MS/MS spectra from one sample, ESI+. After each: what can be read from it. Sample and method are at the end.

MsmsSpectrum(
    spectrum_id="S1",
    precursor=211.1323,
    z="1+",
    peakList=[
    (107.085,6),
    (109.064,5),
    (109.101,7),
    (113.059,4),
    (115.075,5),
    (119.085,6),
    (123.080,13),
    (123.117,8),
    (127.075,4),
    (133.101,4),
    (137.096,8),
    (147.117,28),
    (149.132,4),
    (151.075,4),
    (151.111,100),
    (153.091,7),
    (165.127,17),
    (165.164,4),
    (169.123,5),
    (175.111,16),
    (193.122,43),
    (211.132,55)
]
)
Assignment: Fragments: 193.122 C12H17O2+, 151.111 C10H15O+, 147.117 C11H15+. C12H18O3, [M+H]+: Jasmonic acid or an isomer (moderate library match). CCC=CCC1C(=O)CCC1CC(=O)O. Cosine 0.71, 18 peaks. Retention 272 s.

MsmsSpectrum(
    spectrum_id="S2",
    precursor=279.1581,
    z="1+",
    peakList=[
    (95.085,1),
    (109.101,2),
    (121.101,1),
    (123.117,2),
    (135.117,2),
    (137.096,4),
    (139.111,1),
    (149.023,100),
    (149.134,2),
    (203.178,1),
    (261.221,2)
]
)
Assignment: C16H22O4, seen as [M+H]+. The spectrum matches Dibutyl phthalate, CCCCOC(=O)c1ccccc1C(=O)OCCCC (MSI level 2). Regioisomers cannot be ruled out by MS2. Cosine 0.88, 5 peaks. Retention 604 s.

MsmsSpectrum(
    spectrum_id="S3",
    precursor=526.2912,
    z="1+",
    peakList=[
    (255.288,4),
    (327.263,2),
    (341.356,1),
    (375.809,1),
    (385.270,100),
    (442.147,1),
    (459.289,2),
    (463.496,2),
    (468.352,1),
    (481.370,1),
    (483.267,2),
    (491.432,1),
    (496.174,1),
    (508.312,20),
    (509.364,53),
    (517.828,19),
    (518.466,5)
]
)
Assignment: LPE 22:6, C27H44NO7P, [M+H]+; lysophosphatidylethanolamine by its class-specific fragments. Retention 942 s.

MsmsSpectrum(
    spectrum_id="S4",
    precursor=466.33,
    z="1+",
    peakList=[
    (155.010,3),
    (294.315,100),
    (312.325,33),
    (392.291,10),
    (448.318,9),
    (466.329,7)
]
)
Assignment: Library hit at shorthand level: LPE O-18:1 | C23H48NO6P | [M+H]+. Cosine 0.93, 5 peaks. Retention 1601 s.

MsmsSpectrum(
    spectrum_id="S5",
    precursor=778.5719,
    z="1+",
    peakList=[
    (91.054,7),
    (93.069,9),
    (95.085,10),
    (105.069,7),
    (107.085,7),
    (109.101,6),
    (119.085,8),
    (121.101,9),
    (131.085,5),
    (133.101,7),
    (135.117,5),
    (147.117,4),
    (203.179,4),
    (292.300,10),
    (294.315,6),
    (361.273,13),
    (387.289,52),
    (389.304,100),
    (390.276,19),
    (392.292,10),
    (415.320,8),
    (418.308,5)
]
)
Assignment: C45H81NO7P+ fits the precursor and fragments; [M+H]+ of C45H80NO7P. Structure not assigned. Retention 3516 s.

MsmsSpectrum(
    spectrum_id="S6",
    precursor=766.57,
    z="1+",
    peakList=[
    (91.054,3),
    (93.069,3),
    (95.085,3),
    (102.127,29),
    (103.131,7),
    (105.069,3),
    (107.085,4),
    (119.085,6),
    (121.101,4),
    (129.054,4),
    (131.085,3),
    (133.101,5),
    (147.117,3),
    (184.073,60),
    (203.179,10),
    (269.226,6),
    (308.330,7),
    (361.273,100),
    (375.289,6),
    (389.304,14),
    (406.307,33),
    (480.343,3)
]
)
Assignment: Assigned ions: 361.273 C23H37O3+, 184.073 C5H15NO4P+, 102.127 C6H16N+. Lipid: PC O-36:5 (C44H80NO7P, [M+H]+). Retention 3619 s.

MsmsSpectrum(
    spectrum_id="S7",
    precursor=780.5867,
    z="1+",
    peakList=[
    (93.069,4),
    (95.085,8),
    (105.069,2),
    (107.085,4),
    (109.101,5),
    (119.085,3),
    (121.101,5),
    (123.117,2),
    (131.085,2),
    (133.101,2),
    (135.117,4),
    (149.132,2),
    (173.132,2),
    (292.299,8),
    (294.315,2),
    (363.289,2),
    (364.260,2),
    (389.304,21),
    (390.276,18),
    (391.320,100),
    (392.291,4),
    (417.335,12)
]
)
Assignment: Tentative: PE O-40:5 (C45H82NO7P, [M+H]+). Retention 3622 s.

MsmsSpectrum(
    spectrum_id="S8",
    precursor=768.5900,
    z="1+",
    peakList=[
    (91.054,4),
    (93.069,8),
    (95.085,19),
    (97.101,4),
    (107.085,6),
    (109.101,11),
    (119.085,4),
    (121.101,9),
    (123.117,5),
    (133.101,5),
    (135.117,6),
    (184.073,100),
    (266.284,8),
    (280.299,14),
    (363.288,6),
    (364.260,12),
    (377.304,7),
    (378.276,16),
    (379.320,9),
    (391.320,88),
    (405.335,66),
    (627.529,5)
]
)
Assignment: Main product ions: 405.335 C26H45O3+, 391.320 C25H43O3+, 364.260 C18H39NO4P+, 280.299 C19H38N+, 184.073 C5H15NO4P+, 95.085 C7H11+. Lipid: PC O-36:4 (C44H82NO7P, [M+H]+). Sum composition; the individual chains are not resolved. Retention 3658 s.

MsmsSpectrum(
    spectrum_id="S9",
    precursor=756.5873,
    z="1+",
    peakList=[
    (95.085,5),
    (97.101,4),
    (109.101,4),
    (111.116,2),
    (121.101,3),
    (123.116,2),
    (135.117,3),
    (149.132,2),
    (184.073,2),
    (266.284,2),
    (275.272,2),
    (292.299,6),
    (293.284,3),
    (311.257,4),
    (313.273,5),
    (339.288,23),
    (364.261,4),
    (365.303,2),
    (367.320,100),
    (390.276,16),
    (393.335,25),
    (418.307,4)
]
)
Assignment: Assigned ions: 393.335 C25H45O3+, 367.320 C23H43O3+, 339.288 C21H39O3+, 311.257 C19H35O3+, 292.299 C20H38N+, 95.085 C7H11+. C43H82NO7P, [M+H]+: PE O-38:3 or an isomer (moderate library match). Sum composition; the individual chains are not resolved. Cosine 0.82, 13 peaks. Retention 3677 s.

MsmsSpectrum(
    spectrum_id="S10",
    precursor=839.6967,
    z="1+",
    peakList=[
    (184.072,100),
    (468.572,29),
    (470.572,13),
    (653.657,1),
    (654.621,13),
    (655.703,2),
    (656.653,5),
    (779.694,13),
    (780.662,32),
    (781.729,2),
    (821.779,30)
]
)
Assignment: Fragments are those of a sphingomyelin. Mass fits SM 44:3;O2, C49H95N2O6P, as [M+H]+. Retention 3702 s.

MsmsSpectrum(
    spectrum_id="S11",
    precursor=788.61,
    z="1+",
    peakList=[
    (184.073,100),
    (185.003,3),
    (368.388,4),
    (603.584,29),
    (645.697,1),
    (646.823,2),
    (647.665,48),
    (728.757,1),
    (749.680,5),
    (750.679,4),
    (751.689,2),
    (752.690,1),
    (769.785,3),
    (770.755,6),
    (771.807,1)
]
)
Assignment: phosphatidylcholine; PC 36:1; C44H86NO8P; [M+H]+. Sum composition; the individual chains are not resolved. Retention 3788 s.

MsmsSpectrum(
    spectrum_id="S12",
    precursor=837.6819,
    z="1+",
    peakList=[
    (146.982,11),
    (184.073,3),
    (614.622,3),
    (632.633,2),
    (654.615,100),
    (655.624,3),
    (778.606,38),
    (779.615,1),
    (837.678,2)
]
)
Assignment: Level 3: C47H95N2O6P | [M+Na]+ | SM 42:1;O2 or isomer. Sum composition; the individual chains are not resolved. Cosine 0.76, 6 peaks. Retention 3841 s.

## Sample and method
Organism: Homo sapiens
MS platform: LTQ Orbitrap Velos
Preparation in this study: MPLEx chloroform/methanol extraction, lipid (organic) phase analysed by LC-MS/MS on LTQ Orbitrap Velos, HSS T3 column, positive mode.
Time: 24 h
Treatment: mock infection
Material: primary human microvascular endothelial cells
Extract: MPLEx chloroform phase (lipids)
Method: lipidomics, positive mode, HSS T3 column, LTQ Orbitrap Velos
Project: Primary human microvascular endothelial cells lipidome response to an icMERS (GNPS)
